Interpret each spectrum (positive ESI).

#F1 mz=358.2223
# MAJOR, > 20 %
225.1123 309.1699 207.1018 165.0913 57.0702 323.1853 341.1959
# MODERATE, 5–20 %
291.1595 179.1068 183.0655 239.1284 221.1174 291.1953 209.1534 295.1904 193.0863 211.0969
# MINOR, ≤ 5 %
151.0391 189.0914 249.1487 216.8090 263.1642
Ion C18H32NO6+, likely [M+NH4]+ of C18H28O6; structure open. Estimated probability 0.98. Retention time: 18.4 min.
Fragment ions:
  m/z 57.0702 C4H9+
  m/z 151.0391 C8H7O3+
  m/z 165.0913 C10H13O2+
  m/z 179.1068 C11H15O2+
  m/z 183.0655 C9H11O4+
  m/z 189.0914 C12H13O2+
  m/z 193.0863 C11H13O3+
  m/z 209.1534 C13H21O2+
  m/z 211.0969 C11H15O4+
  m/z 225.1123 C12H17O4+
  m/z 239.1284 C13H19O4+
  m/z 249.1487 C15H21O3+
  m/z 291.1595 C17H23O4+ (loss of CH9NO2)
  m/z 295.1904 C17H27O4+ (loss of CH5NO2)
  m/z 309.1699 C17H25O5+ (loss of CH7NO)
  m/z 323.1853 C18H27O5+ (loss of H2O + NH3)
  m/z 341.1959 C18H29O6+ (loss of NH3)

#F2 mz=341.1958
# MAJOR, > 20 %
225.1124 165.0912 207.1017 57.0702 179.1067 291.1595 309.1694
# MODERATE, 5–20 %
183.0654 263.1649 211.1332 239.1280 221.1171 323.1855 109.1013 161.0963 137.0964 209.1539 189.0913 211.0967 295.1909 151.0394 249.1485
Composition C18H29O6+; not identified further. Estimated probability 0.99. Retention time: 18.4 min.
Fragment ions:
  m/z 57.0702 C4H9+
  m/z 109.1013 C8H13+
  m/z 137.0964 C9H13O+
  m/z 151.0394 C8H7O3+
  m/z 161.0963 C11H13O+
  m/z 165.0912 C10H13O2+
  m/z 179.1067 C11H15O2+
  m/z 183.0654 C9H11O4+
  m/z 207.1017 C12H15O3+
  m/z 209.1539 C13H21O2+
  m/z 211.0967 C11H15O4+
  m/z 211.1332 C12H19O3+
  m/z 221.1171 C13H17O3+
  m/z 225.1124 C12H17O4+
  m/z 239.1280 C13H19O4+
  m/z 249.1485 C15H21O3+ (loss of C3H8O3)
  m/z 263.1649 C16H23O3+ (loss of C2H6O3)
  m/z 291.1595 C17H23O4+ (loss of CH6O2)
  m/z 295.1909 C17H27O4+ (loss of CH2O2)
  m/z 309.1694 C17H25O5+ (loss of CH4O)
  m/z 323.1855 C18H27O5+ (loss of H2O)

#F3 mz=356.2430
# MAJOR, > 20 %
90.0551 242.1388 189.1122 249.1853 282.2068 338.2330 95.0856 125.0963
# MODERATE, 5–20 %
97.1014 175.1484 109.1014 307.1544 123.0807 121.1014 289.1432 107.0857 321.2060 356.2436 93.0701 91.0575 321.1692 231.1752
Ion C19H34NO5+, likely [M+H]+ of C19H33NO5; structure open. Likely class: Carboxylic acids and derivatives. Estimated probability 0.88. Retention time: 18.4 min.
Fragment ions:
  m/z 90.0551 C3H8NO2+
  m/z 93.0701 C7H9+
  m/z 95.0856 C7H11+
  m/z 97.1014 C7H13+
  m/z 107.0857 C8H11+
  m/z 109.1014 C8H13+
  m/z 121.1014 C9H13+
  m/z 123.0807 C8H11O+
  m/z 125.0963 C8H13O+
  m/z 175.1484 C13H19+
  m/z 189.1122 C9H17O4+
  m/z 231.1752 C16H23O+
  m/z 242.1388 C12H20NO4+
  m/z 249.1853 C16H25O2+
  m/z 282.2068 C16H28NO3+ (loss of C3H6O2)
  m/z 321.2060 C19H29O4+ (loss of H2O + NH3)
  m/z 338.2330 C19H32NO4+ (loss of H2O)
  m/z 356.2436 C19H34NO5+ (precursor)

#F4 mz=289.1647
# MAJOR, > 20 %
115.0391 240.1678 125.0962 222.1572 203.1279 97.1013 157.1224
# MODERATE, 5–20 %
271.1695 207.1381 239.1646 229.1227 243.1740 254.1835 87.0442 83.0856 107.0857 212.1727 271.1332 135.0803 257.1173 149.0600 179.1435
Composition C14H25O6+; not identified further. Another ion of the same compound would help confirm this. Estimated probability 0.94. Retention time: 18.5 min.
Fragment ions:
  m/z 83.0856 C6H11+
  m/z 87.0442 C4H7O2+
  m/z 97.1013 C7H13+
  m/z 107.0857 C8H11+
  m/z 115.0391 C5H7O3+
  m/z 125.0962 C8H13O+
  m/z 135.0803 C9H11O+
  m/z 149.0600 C9H9O2+
  m/z 157.1224 C9H17O2+
  m/z 179.1435 C12H19O+
  m/z 203.1279 C10H19O4+ (loss of C4H6O2)
  m/z 207.1381 C13H19O2+ (loss of CH6O4)

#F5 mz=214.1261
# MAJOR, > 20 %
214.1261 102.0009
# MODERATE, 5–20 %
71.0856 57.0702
Composition C11H20NOS+; not identified further. Estimated probability 1.00. Retention time: 18.5 min.
Fragment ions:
  m/z 57.0702 C4H9+
  m/z 71.0856 C5H11+
  m/z 102.0009 C3H4NOS+
  m/z 214.1261 C11H20NOS+ (precursor)

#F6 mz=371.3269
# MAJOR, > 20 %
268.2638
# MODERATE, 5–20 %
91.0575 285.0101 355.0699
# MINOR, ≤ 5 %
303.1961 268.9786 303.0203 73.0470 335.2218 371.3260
Composition C21H43N2O3+; not identified further. Estimated probability 0.97. Retention time: 18.5 min.
Fragment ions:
  m/z 268.2638 C17H34NO+
  m/z 371.3260 C21H43N2O3+ (precursor)

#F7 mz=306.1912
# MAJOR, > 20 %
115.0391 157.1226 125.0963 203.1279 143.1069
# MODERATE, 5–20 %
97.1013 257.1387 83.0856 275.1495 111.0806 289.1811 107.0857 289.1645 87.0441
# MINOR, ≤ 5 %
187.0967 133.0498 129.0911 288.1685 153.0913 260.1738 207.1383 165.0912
Ion C14H28NO6+, likely [M+NH4]+ of C14H24O6; structure open. Estimated probability 0.94. Retention time: 18.5 min.
Fragment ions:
  m/z 83.0856 C6H11+
  m/z 87.0441 C4H7O2+
  m/z 97.1013 C7H13+
  m/z 107.0857 C8H11+
  m/z 111.0806 C7H11O+
  m/z 115.0391 C5H7O3+
  m/z 125.0963 C8H13O+
  m/z 129.0911 C7H13O2+
  m/z 133.0498 C5H9O4+
  m/z 143.1069 C8H15O2+
  m/z 157.1226 C9H17O2+
  m/z 187.0967 C9H15O4+
  m/z 203.1279 C10H19O4+
  m/z 257.1387 C13H21O5+ (loss of CH7NO)
  m/z 275.1495 C13H23O6+ (loss of CH5N)
  m/z 289.1645 C14H25O6+ (loss of NH3)

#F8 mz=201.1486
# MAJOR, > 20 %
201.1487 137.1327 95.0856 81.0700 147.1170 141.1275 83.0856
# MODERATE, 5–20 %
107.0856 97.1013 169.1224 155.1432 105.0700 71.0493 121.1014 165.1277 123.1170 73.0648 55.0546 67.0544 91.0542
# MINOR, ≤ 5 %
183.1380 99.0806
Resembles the [M+H]+ spectrum of FA 12:1;O (m/z 215.1642); the precursor differs by -CH2. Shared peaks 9, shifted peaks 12. So [M+H]+ of C11H20O3. Suggests one CH2 fewer (demethylated form or lower homolog). The scaffold is a hypothesis. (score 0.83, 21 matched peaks). Retention time: 18.5 min.
Fragment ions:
  m/z 55.0546 C4H7+
  m/z 67.0544 C5H7+
  m/z 71.0493 C4H7O+
  m/z 73.0648 C4H9O+
  m/z 81.0700 C6H9+
  m/z 83.0856 C6H11+
  m/z 91.0542 C7H7+
  m/z 95.0856 C7H11+
  m/z 97.1013 C7H13+
  m/z 99.0806 C6H11O+
  m/z 105.0700 C8H9+ (loss of C3H12O3)
  m/z 107.0856 C8H11+ (loss of C3H10O3)
  m/z 121.1014 C9H13+ (loss of C2H8O3)
  m/z 123.1170 C9H15+ (loss of C2H6O3)
  m/z 137.1327 C10H17+ (loss of CH2O2 + H2O)
  m/z 141.1275 C9H17O+ (loss of C2H4O2)
  m/z 147.1170 C11H15+ (loss of 3 H2O)
  m/z 155.1432 C10H19O+ (loss of CH2O2)
  m/z 165.1277 C11H17O+ (loss of 2 H2O)
  m/z 183.1380 C11H19O2+ (loss of H2O)
  m/z 201.1487 C11H21O3+ (precursor)

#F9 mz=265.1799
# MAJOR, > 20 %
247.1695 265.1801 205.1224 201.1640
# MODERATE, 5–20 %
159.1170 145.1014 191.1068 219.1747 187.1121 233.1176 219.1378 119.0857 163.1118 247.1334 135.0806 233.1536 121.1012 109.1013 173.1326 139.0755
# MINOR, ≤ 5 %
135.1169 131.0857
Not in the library, but it fragments like parthenolide (C=C1C(=O)OC2C1CCC(C)=CCCC1(C)OC21) offset by +16.0313 = +CH4. (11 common, 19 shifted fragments) Ion C16H25O3+, neutral C16H24O3. The scaffold is a hypothesis. Retention time: 18.6 min.
Fragment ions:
  m/z 109.1013 C8H13+
  m/z 119.0857 C9H11+
  m/z 121.1012 C9H13+
  m/z 131.0857 C10H11+
  m/z 135.1169 C10H15+
  m/z 145.1014 C11H13+
  m/z 159.1170 C12H15+
  m/z 163.1118 C11H15O+
  m/z 173.1326 C13H17+ (loss of C3H8O3)
  m/z 187.1121 C13H15O+ (loss of C3H10O2)
  m/z 191.1068 C12H15O2+ (loss of C4H10O)
  m/z 201.1640 C15H21+ (loss of CH2O2 + H2O)
  m/z 205.1224 C13H17O2+ (loss of C3H8O)
  m/z 219.1378 C14H19O2+ (loss of C2H6O)
  m/z 219.1747 C15H23O+ (loss of CH2O2)
  m/z 247.1695 C16H23O2+ (loss of H2O)
  m/z 265.1801 C16H25O3+ (precursor)

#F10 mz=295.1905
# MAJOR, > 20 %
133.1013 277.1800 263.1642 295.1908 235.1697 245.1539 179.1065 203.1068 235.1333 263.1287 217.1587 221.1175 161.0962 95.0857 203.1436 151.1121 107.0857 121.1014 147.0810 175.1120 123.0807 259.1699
Composition C17H27O4+; not identified further. Estimated probability 1.00. Retention time: 18.6 min.
Fragment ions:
  m/z 95.0857 C7H11+
  m/z 107.0857 C8H11+
  m/z 121.1014 C9H13+
  m/z 123.0807 C8H11O+
  m/z 133.1013 C10H13+
  m/z 147.0810 C10H11O+
  m/z 151.1121 C10H15O+
  m/z 161.0962 C11H13O+
  m/z 175.1120 C12H15O+
  m/z 179.1065 C11H15O2+
  m/z 203.1436 C14H19O+ (loss of C3H8O3)
  m/z 217.1587 C15H21O+ (loss of C2H6O3)
  m/z 221.1175 C13H17O3+ (loss of C4H10O)
  m/z 235.1333 C14H19O3+ (loss of C3H8O)
  m/z 235.1697 C15H23O2+ (loss of C2H4O2)
  m/z 245.1539 C16H21O2+ (loss of CH6O2)
  m/z 259.1699 C17H23O2+ (loss of 2 H2O)
  m/z 263.1642 C16H23O3+ (loss of CH4O)
  m/z 277.1800 C17H25O3+ (loss of H2O)
  m/z 295.1908 C17H27O4+ (precursor)

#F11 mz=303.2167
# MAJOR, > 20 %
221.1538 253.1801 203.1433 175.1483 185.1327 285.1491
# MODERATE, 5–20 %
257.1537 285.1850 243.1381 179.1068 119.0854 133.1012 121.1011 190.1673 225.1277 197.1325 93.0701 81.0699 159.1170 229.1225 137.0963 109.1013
Ion C16H31O5+, likely [M+H]+ of C16H30O5; structure open. Estimated probability 0.92. Retention time: 18.6 min.
Fragment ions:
  m/z 81.0699 C6H9+
  m/z 93.0701 C7H9+
  m/z 109.1013 C8H13+
  m/z 119.0854 C9H11+
  m/z 121.1011 C9H13+
  m/z 133.1012 C10H13+
  m/z 137.0963 C9H13O+
  m/z 159.1170 C12H15+
  m/z 175.1483 C13H19+
  m/z 185.1327 C14H17+
  m/z 203.1433 C14H19O+
  m/z 221.1538 C14H21O2+ (loss of C2H10O3)
  m/z 253.1801 C15H25O3+ (loss of CH6O2)

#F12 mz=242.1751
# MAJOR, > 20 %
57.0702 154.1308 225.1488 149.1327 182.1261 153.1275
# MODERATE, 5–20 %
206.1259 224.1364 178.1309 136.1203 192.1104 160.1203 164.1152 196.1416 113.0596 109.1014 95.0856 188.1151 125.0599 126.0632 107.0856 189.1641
Ion C13H24NO3+, likely [M+NH4]+ of C13H20O3; structure open. Estimated probability 0.96. Retention time: 18.7 min.
Fragment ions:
  m/z 57.0702 C4H9+
  m/z 95.0856 C7H11+
  m/z 107.0856 C8H11+
  m/z 109.1014 C8H13+
  m/z 113.0596 C6H9O2+
  m/z 125.0599 C7H9O2+
  m/z 149.1327 C11H17+ (loss of C2H7NO3)
  m/z 153.1275 C10H17O+ (loss of C3H7NO2)
  m/z 225.1488 C13H21O3+ (loss of NH3)

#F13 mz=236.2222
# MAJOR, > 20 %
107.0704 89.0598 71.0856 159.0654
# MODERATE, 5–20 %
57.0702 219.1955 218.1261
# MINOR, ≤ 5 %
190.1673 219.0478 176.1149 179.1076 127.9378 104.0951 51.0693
Ion C12H30NO3+, likely [M+NH4]+ of C12H26O3; structure open. Estimated probability 0.99. Retention time: 18.7 min.
Candidates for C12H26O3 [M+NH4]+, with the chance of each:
  2-(2-octoxyethoxy)ethanol, CCCCCCCCOCCOCCO 18%
  other 82%
Fragment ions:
  m/z 57.0702 C4H9+
  m/z 71.0856 C5H11+
  m/z 107.0704 C4H11O3+
  m/z 219.1955 C12H27O3+ (loss of NH3)

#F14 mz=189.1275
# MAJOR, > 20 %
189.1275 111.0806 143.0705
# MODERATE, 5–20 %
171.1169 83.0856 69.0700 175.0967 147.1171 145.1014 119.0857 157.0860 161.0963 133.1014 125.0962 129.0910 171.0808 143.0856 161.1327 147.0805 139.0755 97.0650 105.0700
Composition C13H17O+; not identified further. Estimated probability 1.00. Retention time: 18.7 min.
Fragment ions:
  m/z 69.0700 C5H9+
  m/z 83.0856 C6H11+
  m/z 97.0650 C6H9O+ (loss of C7H8)
  m/z 105.0700 C8H9+ (loss of C5H8O)
  m/z 111.0806 C7H11O+ (loss of C6H6)
  m/z 119.0857 C9H11+ (loss of C4H6O)
  m/z 125.0962 C8H13O+ (loss of C5H4)
  m/z 133.1014 C10H13+ (loss of C3H4O)
  m/z 143.0856 C11H11+ (loss of C2H6O)
  m/z 145.1014 C11H13+ (loss of C2H4O)
  m/z 147.0805 C10H11O+ (loss of C3H6)
  m/z 147.1171 C11H15+ (loss of C2H2O)
  m/z 161.0963 C11H13O+ (loss of C2H4)
  m/z 161.1327 C12H17+ (loss of CO)
  m/z 171.1169 C13H15+ (loss of H2O)
  m/z 189.1275 C13H17O+ (precursor)

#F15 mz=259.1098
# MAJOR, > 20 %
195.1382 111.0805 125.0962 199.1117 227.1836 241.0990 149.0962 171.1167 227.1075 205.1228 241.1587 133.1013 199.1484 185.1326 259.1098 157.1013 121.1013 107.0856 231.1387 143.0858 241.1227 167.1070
Composition C14H20KO2+; not identified further. Another ion of the same compound would help confirm this. Estimated probability 0.94. Retention time: 18.7 min.
Fragment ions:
  m/z 107.0856 C8H11+
  m/z 111.0805 C7H11O+
  m/z 121.1013 C9H13+
  m/z 125.0962 C8H13O+
  m/z 133.1013 C10H13+
  m/z 143.0858 C11H11+
  m/z 149.0962 C10H13O+
  m/z 157.1013 C12H13+
  m/z 167.1070 C10H15O2+ (loss of C4H5K)
  m/z 171.1167 C13H15+ (loss of CH5KO2)
  m/z 185.1326 C14H17+ (loss of H3KO2)
  m/z 195.1382 C12H19O2+ (loss of C2HK)
  m/z 205.1228 C13H17O2+ (loss of CH3K)
  m/z 241.0990 C14H18KO+ (loss of H2O)
  m/z 259.1098 C14H20KO2+ (precursor)

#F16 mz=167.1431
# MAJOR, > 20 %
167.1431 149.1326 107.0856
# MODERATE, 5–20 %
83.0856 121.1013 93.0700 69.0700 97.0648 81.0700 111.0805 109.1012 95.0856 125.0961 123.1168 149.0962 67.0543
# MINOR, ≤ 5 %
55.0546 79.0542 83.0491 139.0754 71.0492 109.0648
Level 3: related to the [M+H-2H2O]+ ion of 12-Hydroxy lauric acid, O=C(O)CCCCCCCCCCCO, with -CH2 (-14.0157 Da). (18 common, 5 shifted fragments) That gives C11H19O+. The formula is firmer than the structure. Retention time: 18.7 min.
Fragment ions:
  m/z 55.0546 C4H7+
  m/z 67.0543 C5H7+
  m/z 69.0700 C5H9+ (loss of C6H10O)
  m/z 71.0492 C4H7O+ (loss of C7H12)
  m/z 79.0542 C6H7+ (loss of C5H12O)
  m/z 81.0700 C6H9+ (loss of C5H10O)
  m/z 83.0491 C5H7O+ (loss of C6H12)
  m/z 83.0856 C6H11+ (loss of C5H8O)
  m/z 93.0700 C7H9+ (loss of C4H10O)
  m/z 95.0856 C7H11+ (loss of C4H8O)
  m/z 97.0648 C6H9O+ (loss of C5H10)
  m/z 107.0856 C8H11+ (loss of C3H8O)
  m/z 109.1012 C8H13+ (loss of C3H6O)
  m/z 111.0805 C7H11O+ (loss of C4H8)
  m/z 121.1013 C9H13+ (loss of C2H6O)
  m/z 123.1168 C9H15+ (loss of C2H4O)
  m/z 125.0961 C8H13O+ (loss of C3H6)
  m/z 149.1326 C11H17+ (loss of H2O)
  m/z 167.1431 C11H19O+ (precursor)

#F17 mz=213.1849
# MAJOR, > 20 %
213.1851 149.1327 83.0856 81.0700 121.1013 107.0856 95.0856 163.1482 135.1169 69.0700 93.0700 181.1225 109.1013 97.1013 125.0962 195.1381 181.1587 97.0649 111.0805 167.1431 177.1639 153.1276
Composition C13H25O2+; not identified further. Estimated probability 1.00. Retention time: 18.8 min.
Fragment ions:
  m/z 69.0700 C5H9+
  m/z 81.0700 C6H9+
  m/z 83.0856 C6H11+
  m/z 93.0700 C7H9+
  m/z 95.0856 C7H11+
  m/z 97.0649 C6H9O+
  m/z 97.1013 C7H13+
  m/z 107.0856 C8H11+
  m/z 109.1013 C8H13+
  m/z 111.0805 C7H11O+
  m/z 125.0962 C8H13O+ (loss of C5H12O)
  m/z 135.1169 C10H15+ (loss of C3H10O2)
  m/z 149.1327 C11H17+ (loss of C2H8O2)
  m/z 153.1276 C10H17O+ (loss of C3H8O)
  m/z 163.1482 C12H19+ (loss of CH6O2)
  m/z 167.1431 C11H19O+ (loss of C2H6O)
  m/z 177.1639 C13H21+ (loss of 2 H2O)
  m/z 181.1587 C12H21O+ (loss of CH4O)
  m/z 213.1851 C13H25O2+ (precursor)

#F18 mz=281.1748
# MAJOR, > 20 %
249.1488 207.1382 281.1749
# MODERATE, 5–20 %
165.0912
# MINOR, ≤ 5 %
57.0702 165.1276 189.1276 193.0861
Composition C16H25O4+; not identified further. Estimated probability 1.00. Retention time: 18.8 min.
Fragment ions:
  m/z 57.0702 C4H9+
  m/z 165.0912 C10H13O2+
  m/z 207.1382 C13H19O2+ (loss of C3H6O2)
  m/z 249.1488 C15H21O3+ (loss of CH4O)
  m/z 281.1749 C16H25O4+ (precursor)

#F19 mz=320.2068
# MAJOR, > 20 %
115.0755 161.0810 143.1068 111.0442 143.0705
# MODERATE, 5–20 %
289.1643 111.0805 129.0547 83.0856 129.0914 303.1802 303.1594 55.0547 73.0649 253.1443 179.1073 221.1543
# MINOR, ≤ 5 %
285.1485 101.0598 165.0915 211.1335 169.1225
Composition C15H30NO6+; not identified further. Estimated probability 1.00. Retention time: 18.8 min.
Fragment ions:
  m/z 55.0547 C4H7+
  m/z 73.0649 C4H9O+
  m/z 83.0856 C6H11+
  m/z 101.0598 C5H9O2+
  m/z 111.0442 C6H7O2+
  m/z 111.0805 C7H11O+
  m/z 115.0755 C6H11O2+
  m/z 129.0547 C6H9O3+
  m/z 129.0914 C7H13O2+
  m/z 143.0705 C7H11O3+
  m/z 143.1068 C8H15O2+
  m/z 161.0810 C7H13O4+
  m/z 165.0915 C10H13O2+
  m/z 169.1225 C10H17O2+
  m/z 211.1335 C12H19O3+
  m/z 221.1543 C14H21O2+ (loss of CH9NO4)
  m/z 253.1443 C14H21O4+ (loss of CH9NO2)
  m/z 289.1643 C14H25O6+ (loss of CH5N)
  m/z 303.1802 C15H27O6+ (loss of NH3)

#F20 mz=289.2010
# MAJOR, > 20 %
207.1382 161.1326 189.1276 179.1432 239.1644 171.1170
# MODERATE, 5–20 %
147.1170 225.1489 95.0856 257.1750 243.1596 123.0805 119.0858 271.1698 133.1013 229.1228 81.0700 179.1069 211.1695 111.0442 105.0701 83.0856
Ion C15H29O5+, likely [M+H]+ of C15H28O5; structure open. Estimated probability 0.99. Retention time: 18.8 min.
Fragment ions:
  m/z 81.0700 C6H9+
  m/z 83.0856 C6H11+
  m/z 95.0856 C7H11+
  m/z 105.0701 C8H9+
  m/z 111.0442 C6H7O2+
  m/z 119.0858 C9H11+
  m/z 123.0805 C8H11O+
  m/z 133.1013 C10H13+
  m/z 147.1170 C11H15+
  m/z 161.1326 C12H17+
  m/z 171.1170 C13H15+
  m/z 179.1432 C12H19O+
  m/z 189.1276 C13H17O+
  m/z 207.1382 C13H19O2+ (loss of C2H10O3)
  m/z 211.1695 C13H23O2+ (loss of C2H6O3)
  m/z 225.1489 C13H21O3+ (loss of C2H8O2)
  m/z 239.1644 C14H23O3+ (loss of CH6O2)
  m/z 243.1596 C13H23O4+ (loss of C2H6O)
  m/z 257.1750 C14H25O4+ (loss of CH4O)

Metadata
Listed for the study as a whole: Synechococcus, environmental samples
Mass spectrometer: Q Exactive HF
Study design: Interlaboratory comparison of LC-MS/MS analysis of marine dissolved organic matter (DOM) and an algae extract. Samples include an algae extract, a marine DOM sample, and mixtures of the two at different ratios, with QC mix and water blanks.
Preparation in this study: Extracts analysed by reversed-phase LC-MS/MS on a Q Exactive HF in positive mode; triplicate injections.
Material: marine dissolved organic matter
Method: positive mode LC-MS/MS, Q Exactive HF
Study: DOM Interlab-LCMS 2021 - Lab24
